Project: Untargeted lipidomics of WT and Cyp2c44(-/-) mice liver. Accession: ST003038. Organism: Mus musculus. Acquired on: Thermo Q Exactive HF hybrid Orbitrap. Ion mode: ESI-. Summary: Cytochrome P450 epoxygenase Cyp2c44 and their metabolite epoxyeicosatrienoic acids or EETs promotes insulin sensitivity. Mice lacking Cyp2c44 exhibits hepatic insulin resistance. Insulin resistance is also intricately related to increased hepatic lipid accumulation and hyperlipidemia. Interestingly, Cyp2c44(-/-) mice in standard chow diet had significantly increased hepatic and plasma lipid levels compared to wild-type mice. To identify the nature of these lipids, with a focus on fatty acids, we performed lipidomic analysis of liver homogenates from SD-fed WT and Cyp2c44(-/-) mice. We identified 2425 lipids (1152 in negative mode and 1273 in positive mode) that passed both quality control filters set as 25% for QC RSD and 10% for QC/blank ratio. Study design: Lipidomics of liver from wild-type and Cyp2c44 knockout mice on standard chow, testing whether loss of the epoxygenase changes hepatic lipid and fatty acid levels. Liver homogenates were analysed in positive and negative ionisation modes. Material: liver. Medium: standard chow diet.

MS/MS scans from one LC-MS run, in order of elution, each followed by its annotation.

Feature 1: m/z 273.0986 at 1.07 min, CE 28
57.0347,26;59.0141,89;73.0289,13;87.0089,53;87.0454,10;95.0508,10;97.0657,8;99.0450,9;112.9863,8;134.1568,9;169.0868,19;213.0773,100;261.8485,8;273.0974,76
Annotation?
Composition C12H17O7-; not identified further. Estimated probability 0.99.

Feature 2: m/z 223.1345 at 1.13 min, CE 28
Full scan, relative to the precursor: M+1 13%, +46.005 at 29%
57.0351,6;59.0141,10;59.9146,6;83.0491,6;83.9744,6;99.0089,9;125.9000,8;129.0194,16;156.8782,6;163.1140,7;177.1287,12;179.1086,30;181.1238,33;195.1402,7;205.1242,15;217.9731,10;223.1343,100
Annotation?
Composition C13H19O3-; not identified further. Estimated probability 0.98.

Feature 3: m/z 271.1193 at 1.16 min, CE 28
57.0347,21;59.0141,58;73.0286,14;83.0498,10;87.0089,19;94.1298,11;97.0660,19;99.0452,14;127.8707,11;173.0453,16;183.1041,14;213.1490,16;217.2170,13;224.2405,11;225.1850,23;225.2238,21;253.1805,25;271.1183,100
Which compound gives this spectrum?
Composition C13H19O6-; not identified further. Estimated probability 0.99.

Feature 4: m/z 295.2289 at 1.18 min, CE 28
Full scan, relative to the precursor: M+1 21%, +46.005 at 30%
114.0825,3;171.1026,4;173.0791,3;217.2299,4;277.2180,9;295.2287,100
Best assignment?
Composition C18H31O3-; not identified further. Estimated probability 1.00.

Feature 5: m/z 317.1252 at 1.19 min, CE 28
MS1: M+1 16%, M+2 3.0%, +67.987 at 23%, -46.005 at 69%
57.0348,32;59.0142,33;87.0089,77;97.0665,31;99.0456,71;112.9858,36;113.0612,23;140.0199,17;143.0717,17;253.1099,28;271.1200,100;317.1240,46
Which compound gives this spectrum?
Composition C14H21O8-; not identified further. Estimated probability 0.94.

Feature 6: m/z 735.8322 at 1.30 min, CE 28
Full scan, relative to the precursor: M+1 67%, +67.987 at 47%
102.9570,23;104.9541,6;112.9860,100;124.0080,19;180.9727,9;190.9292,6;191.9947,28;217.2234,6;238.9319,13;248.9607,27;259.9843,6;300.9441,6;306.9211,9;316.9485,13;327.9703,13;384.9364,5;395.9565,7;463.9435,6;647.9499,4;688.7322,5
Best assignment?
Unknown.

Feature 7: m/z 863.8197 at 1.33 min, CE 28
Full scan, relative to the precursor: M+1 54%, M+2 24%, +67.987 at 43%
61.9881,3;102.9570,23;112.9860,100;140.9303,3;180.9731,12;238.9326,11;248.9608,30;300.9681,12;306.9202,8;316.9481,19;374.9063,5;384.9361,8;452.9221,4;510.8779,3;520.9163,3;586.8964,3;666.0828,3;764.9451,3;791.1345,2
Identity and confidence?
No annotation.

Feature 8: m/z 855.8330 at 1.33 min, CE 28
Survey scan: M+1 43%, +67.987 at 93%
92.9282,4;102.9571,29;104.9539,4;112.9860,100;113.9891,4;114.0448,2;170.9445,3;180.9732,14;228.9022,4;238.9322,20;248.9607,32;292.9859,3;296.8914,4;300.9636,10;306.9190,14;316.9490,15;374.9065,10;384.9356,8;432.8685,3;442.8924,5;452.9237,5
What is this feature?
Unknown.
